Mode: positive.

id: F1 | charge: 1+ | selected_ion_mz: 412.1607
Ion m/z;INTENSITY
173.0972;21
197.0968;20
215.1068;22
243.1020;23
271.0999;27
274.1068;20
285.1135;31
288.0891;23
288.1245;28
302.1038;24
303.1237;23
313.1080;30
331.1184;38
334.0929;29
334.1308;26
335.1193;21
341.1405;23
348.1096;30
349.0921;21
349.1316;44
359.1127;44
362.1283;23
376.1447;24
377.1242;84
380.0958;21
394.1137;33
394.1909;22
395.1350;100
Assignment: Ion formula C19H26NO9+; adduct and structure open. Confidence 0.98. Observed at 211 s.
Fragment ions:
- 395.1350 C19H23O9+
- 377.1242 C19H21O8+
- 359.1127 C19H19O7+
- 349.0921 C17H17O8+
- 334.0929 C16H16NO7+
- 331.1184 C18H19O6+
- 313.1080 C18H17O5+
- 303.1237 C17H19O5+
- 285.1135 C17H17O4+
- 274.1068 C15H16NO4+
- 243.1020 C15H15O3+
- 215.1068 C14H15O2+
- 197.0968 C14H13O+
- 173.0972 C12H13O+

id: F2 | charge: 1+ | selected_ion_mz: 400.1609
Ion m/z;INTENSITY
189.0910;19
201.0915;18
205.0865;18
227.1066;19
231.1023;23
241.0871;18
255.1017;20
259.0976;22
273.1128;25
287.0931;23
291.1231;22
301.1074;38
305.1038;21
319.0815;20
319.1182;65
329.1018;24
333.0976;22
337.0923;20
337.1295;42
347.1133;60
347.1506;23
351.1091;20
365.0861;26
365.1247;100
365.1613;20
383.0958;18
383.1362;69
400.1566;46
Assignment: Ion C18H26NO9+, likely [M+NH4]+ of C18H22O9; structure open. Confidence 0.94. Observed at 212 s.
Fragment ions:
- 400.1566 precursor
- 365.1247 C18H21O8+
- 351.1091 C17H19O8+
- 347.1133 C18H19O7+
- 337.1295 C17H21O7+
- 337.0923 C16H17O8+
- 333.0976 C17H17O7+
- 329.1018 C18H17O6+
- 319.1182 C17H19O6+
- 319.0815 C16H15O7+
- 301.1074 C17H17O5+
- 291.1231 C16H19O5+
- 273.1128 C16H17O4+
- 259.0976 C15H15O4+
- 255.1017 C16H15O3+
- 241.0871 C15H13O3+
- 231.1023 C14H15O3+
- 227.1066 C15H15O2+
- 205.0865 C12H13O3+
- 201.0915 C13H13O2+
- 189.0910 C12H13O2+

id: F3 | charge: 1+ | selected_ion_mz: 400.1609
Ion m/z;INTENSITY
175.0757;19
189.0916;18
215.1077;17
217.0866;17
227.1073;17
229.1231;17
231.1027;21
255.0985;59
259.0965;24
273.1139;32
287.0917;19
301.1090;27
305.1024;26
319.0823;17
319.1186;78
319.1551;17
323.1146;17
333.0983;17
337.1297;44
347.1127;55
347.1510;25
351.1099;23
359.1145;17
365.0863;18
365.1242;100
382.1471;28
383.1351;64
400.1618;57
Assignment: Ion formula C18H26NO9+; adduct and structure open. Confidence 1.00. Observed at 218 s.
Fragment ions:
- 400.1618 precursor
- 383.1351 C18H23O9+
- 365.1242 C18H21O8+
- 347.1127 C18H19O7+
- 337.1297 C17H21O7+
- 333.0983 C17H17O7+
- 319.1186 C17H19O6+
- 319.0823 C16H15O7+
- 305.1024 C16H17O6+
- 287.0917 C16H15O5+
- 259.0965 C15H15O4+
- 231.1027 C14H15O3+
- 229.1231 C15H17O2+
- 227.1073 C15H15O2+
- 217.0866 C13H13O3+
- 215.1077 C14H15O2+
- 189.0916 C12H13O2+
- 175.0757 C11H11O2+

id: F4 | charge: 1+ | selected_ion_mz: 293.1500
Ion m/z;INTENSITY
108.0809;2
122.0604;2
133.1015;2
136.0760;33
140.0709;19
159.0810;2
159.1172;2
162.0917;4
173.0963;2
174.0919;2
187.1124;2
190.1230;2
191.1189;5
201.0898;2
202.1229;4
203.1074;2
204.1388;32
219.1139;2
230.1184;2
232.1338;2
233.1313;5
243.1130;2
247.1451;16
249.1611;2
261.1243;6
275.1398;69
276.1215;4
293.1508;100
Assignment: Ion C15H21N2O4+, likely [M+H]+ of C15H20N2O4; structure open. Confidence 0.78. Observed at 219 s.
Fragment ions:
- 293.1508 precursor
- 275.1398 C15H19N2O3+
- 261.1243 C14H17N2O3+
- 247.1451 C14H19N2O2+
- 204.1388 C13H18NO+
- 202.1229 C13H16NO+
- 191.1189 C11H15N2O+
- 162.0917 C10H12NO+
- 140.0709 C7H10NO2+
- 136.0760 C8H10NO+

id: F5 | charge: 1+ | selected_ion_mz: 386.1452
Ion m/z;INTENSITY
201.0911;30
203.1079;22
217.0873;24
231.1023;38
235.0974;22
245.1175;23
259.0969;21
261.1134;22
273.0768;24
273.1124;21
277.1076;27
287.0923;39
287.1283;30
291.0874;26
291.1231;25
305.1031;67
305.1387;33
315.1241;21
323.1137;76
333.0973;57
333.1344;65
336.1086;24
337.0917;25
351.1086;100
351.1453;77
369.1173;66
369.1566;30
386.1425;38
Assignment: Ion formula C17H24NO9+; adduct and structure open. Confidence 1.00. Observed at 220 s.
Fragment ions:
- 386.1425 precursor
- 369.1173 C17H21O9+
- 351.1086 C17H19O8+
- 337.0917 C16H17O8+
- 336.1086 C16H18NO7+
- 333.0973 C17H17O7+
- 323.1137 C16H19O7+
- 305.1031 C16H17O6+
- 291.1231 C16H19O5+
- 291.0874 C15H15O6+
- 287.0923 C16H15O5+
- 277.1076 C15H17O5+
- 273.1124 C16H17O4+
- 273.0768 C15H13O5+
- 261.1134 C15H17O4+
- 259.0969 C15H15O4+
- 245.1175 C15H17O3+
- 235.0974 C13H15O4+
- 231.1023 C14H15O3+
- 203.1079 C13H15O2+
- 201.0911 C13H13O2+

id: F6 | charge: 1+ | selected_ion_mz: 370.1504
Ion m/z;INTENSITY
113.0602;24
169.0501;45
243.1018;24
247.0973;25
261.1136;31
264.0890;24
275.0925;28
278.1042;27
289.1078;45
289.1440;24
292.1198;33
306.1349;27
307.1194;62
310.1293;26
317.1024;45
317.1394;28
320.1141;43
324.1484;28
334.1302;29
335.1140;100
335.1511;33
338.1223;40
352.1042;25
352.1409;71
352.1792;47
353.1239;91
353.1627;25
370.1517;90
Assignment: Ion formula C17H24NO8+; adduct and structure open. Confidence 0.99. Observed at 222 s.
Fragment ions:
- 370.1517 precursor
- 353.1239 C17H21O8+
- 335.1140 C17H19O7+
- 320.1141 C16H18NO6+
- 317.1024 C17H17O6+
- 310.1293 C15H20NO6+
- 306.1349 C16H20NO5+
- 289.1078 C16H17O5+
- 275.0925 C15H15O5+
- 247.0973 C14H15O4+
- 243.1018 C15H15O3+
- 169.0501 C8H9O4+
- 113.0602 C6H9O2+

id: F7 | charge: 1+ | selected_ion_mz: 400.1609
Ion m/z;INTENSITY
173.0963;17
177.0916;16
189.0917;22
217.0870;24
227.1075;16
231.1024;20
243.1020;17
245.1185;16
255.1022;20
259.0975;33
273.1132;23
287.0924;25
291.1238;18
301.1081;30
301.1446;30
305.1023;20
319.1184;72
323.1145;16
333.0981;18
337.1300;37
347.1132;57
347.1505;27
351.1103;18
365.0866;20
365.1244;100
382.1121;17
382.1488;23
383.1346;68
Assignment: Ion formula C18H26NO9+; adduct and structure open. Confidence 1.00. Observed at 224 s.
Fragment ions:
- 383.1346 C18H23O9+
- 382.1488 C18H24NO8+
- 365.1244 C18H21O8+
- 347.1132 C18H19O7+
- 333.0981 C17H17O7+
- 319.1184 C17H19O6+
- 305.1023 C16H17O6+
- 301.1081 C17H17O5+
- 291.1238 C16H19O5+
- 287.0924 C16H15O5+
- 273.1132 C16H17O4+
- 259.0975 C15H15O4+
- 255.1022 C16H15O3+
- 243.1020 C15H15O3+
- 231.1024 C14H15O3+
- 227.1075 C15H15O2+
- 217.0870 C13H13O3+
- 189.0917 C12H13O2+
- 177.0916 C11H13O2+
- 173.0963 C12H13O+

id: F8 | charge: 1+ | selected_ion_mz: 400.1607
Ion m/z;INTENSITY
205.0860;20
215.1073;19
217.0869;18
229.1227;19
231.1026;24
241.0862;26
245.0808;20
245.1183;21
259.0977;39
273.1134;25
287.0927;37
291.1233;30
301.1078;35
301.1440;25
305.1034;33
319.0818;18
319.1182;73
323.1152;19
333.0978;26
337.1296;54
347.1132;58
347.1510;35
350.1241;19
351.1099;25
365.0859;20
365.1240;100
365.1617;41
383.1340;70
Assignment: Ion C18H26NO9+, likely [M+NH4]+ of C18H22O9; structure open. Confidence 0.94. Observed at 232 s.
Fragment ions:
- 383.1340 C18H23O9+
- 365.1240 C18H21O8+
- 350.1241 C17H20NO7+
- 347.1132 C18H19O7+
- 337.1296 C17H21O7+
- 333.0978 C17H17O7+
- 319.1182 C17H19O6+
- 319.0818 C16H15O7+
- 305.1034 C16H17O6+
- 301.1078 C17H17O5+
- 291.1233 C16H19O5+
- 287.0927 C16H15O5+
- 273.1134 C16H17O4+
- 259.0977 C15H15O4+
- 245.1183 C15H17O3+
- 241.0862 C15H13O3+
- 231.1026 C14H15O3+
- 229.1227 C15H17O2+
- 217.0869 C13H13O3+
- 215.1073 C14H15O2+
- 205.0860 C12H13O3+

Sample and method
Source given for the study: environmental samples
Acquired on: Q Exactive
Setting: Station M
Extract: solid phase extraction (PPL), methanol
Material: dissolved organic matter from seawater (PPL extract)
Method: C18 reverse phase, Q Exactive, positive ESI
Study: Lab ETNP 2017 and 2018
Tags: DOM, marine metabolomes
MassIVE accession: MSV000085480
